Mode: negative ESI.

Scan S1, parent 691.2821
59.0138	392	C2H3O2-
85.0659	116	C5H9O-
96.9601	12
113.0609	174	C6H9O2-
131.0715	999	C6H11O3-
132.0748	22
173.0819	520	C8H13O4-
174.0855	17
Best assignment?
The ion is best explained as C31H47O17-. Collision energy 27.5.

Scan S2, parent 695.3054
59.0138	121	C2H3O2-
61.9882	13
71.0138	102	C3H3O2-
73.0294	25
83.0136	15
85.0294	41	C4H5O2-
89.0243	60	C3H5O3-
95.0140	16
99.0086	21
101.0244	84	C4H5O3-
113.0248	50	C5H5O3-
119.0351	23
161.0458	19
179.0566	15
497.2758	999	C26H41O9-
498.2802	102
583.5745	11
695.3052	259	precursor
What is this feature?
Ion C32H52ClO14-, likely [M+Cl]- of C32H52O14; structure open. Class: Prenol lipids. Collision energy 27.5.

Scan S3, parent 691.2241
95.0503	32
97.0296	69	C5H5O2-
109.0296	233	C6H5O2-
121.0297	33
123.0453	154	C7H7O2-
125.0245	153	C6H5O3-
137.0245	93	C7H5O3-
151.0404	74	C8H7O3-
161.0608	43	C10H9O2-
165.0193	34
179.0348	71	C9H7O4-
187.0403	43	C11H7O3-
203.0714	129	C12H11O3-
205.0504	87	C11H9O4-
221.0819	35
245.0818	165	C14H13O4-
289.0718	999	C15H13O6-
290.0762	38
Annotation?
C33H39O16- fits the precursor and fragments; [M-H]- of C33H40O16. Structure not assigned. Collision energy 27.5.

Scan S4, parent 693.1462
59.0139	47	C2H3O2-
72.9931	68	C2HO3-
84.9513	53
87.0089	52	C3H3O3-
112.9882	76	C4HO4-
117.0344	42	C8H5O-
119.0503	337	C8H7O-
145.0296	166	C9H5O2-
147.0452	223	C9H7O2-
161.0605	40	C10H9O2-
163.0401	147	C9H7O3-
165.0556	66	C9H9O3-
175.0401	108	C10H7O3-
203.0350	483	C11H7O4-
207.0660	27
215.0349	80	C12H7O4-
259.0243	35
277.0352	999	C13H9O7-
Which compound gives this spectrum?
Tentative composition C34H29O16-. Collision energy 27.5.

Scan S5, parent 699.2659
160.0533	160	C10H8O2-•
161.0609	89	C10H9O2-
175.0762	114	C11H11O2-
177.0562	78	C10H9O3-
266.0587	114	C16H10O4-•
267.0659	202	C16H11O4-
269.0822	160	C16H13O4-
281.0821	258	C17H13O4-
282.0892	121
447.1803	79
459.1862	134
474.1669	81
477.1925	780	C28H29O7-
489.1923	999	C29H29O7-
490.1953	110
507.2023	582	C29H31O8-
519.2020	841	C30H31O8-
520.2020	118
What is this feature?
Ion C36H43O14-, likely [M-H]- of C36H44O14; structure open. Collision energy 27.5.

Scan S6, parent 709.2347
59.0137	39
71.0138	46	C3H3O2-
89.0244	52	C3H5O3-
93.0345	76	C6H5O-
117.0346	33
119.0502	47	C8H7O-
125.0244	26
135.0452	26
149.0456	32
211.0762	26
223.0759	32
224.0842	54
225.0920	383	C15H13O2-
253.0869	999	C16H13O3-
254.0899	44
293.0879	110	C11H17O9-
415.1396	177	C22H23O8-
547.1819	159	C27H31O12-
Best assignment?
Tentative composition C33H41O17-. Collision energy 27.5.

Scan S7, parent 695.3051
59.0136	123	C2H3O2-
61.9882	83
71.0137	88	C3H3O2-
101.0242	42	C4H5O3-
116.9280	39
152.0712	55
193.1210	37
275.2040	40
291.1953	88
309.2064	98
335.2226	79	C20H31O4-
442.2173	40
455.9702	41
497.2759	999	C26H41O9-
498.2804	84
545.2957	126
588.2239	45
695.3041	323	precursor
Which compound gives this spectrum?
Ion C32H52ClO14-, likely [M+Cl]- of C32H52O14; structure open. Collision energy 27.5.

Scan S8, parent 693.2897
59.0137	145	C2H3O2-
61.9883	108
71.0139	54	C3H3O2-
89.0245	52	C3H5O3-
96.9602	48
113.0245	49	C5H5O3-
116.9289	180
210.9850	40
243.2108	63
289.2172	426	C19H29O2-
315.1945	77
333.2069	825	C20H29O4-
334.2084	44
409.1730	41	C17H29O11-
495.2602	999	C26H39O9-
496.2654	94
539.9578	42
693.2911	220	precursor
Annotation?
The ion is C32H50ClO14-. Collision energy 27.5.

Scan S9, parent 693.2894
59.0138	113	C2H3O2-
61.9883	67
71.0137	53	C3H3O2-
89.0242	58	C3H5O3-
101.0247	30
113.0245	37
119.0351	33
179.0562	32
271.2066	28
289.2172	590	C19H29O2-
290.2206	35
315.1960	54
333.2070	999	C20H29O4-
334.2105	48
375.2169	36
495.2600	853	C26H39O9-
496.2635	43
693.2880	236	precursor
What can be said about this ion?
Ion C32H50ClO14-, likely [M+Cl]- of C32H50O14; structure open. Class: Prenol lipids. Collision energy 27.5.
Possible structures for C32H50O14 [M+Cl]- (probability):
  CC1(C(=O)OC2OC(CO)C(O)C(O)C2O)CCCC2(C)C3CCC4(OC5OC(CO)C(O)C(O)C5O)CC3(CCC12)CC4C=O (in silico), p=0.09
  ajugaside A, CC(CO)c1cc2c(c(O)c1OC1OC(CO)C(O)C(O)C1O)C1(C)CCCC(C)(COC3OC(CO)C(O)C(O)C3O)C1CC2, p=0.06
  C=C1CC23CCC4C(C)(C(=O)OC5OC(CO)C(O)C(O)C5O)CCCC4(C)C2(O)CCC1(OC1OC(CO)C(O)C(O)C1O)C3, p=0.05
  none of these, p=0.80

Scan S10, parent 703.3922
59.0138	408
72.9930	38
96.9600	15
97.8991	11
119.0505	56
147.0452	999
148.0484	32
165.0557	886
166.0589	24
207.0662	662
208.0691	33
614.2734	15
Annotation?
Unknown. Collision energy 27.5.

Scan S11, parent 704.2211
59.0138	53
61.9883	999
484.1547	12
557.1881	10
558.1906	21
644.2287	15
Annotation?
No annotation. Collision energy 27.5.

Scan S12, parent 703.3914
57.0344	29
59.0138	227	C2H3O2-
71.0137	111	C3H3O2-
73.0294	59	C3H5O2-
83.0140	19
85.0296	95	C4H5O2-
87.0087	16
89.0241	61	C3H5O3-
99.0090	25
101.0243	119	C4H5O3-
113.0245	59	C5H5O3-
445.2969	27
463.3071	67	C27H43O6-
481.3174	331	C27H45O7-
482.3234	23
625.3604	16
643.3698	999	C33H55O12- (C2H4O2 lost)
644.3734	90
Best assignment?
The ion is C35H59O14-. Collision energy 27.5.

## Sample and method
Organism listed for the study: Sagittaria trifolia
MS platform: Q Exactive
Project: Reference metabolome of Sagittaria trifolia, several tissues, redundant spectra removed
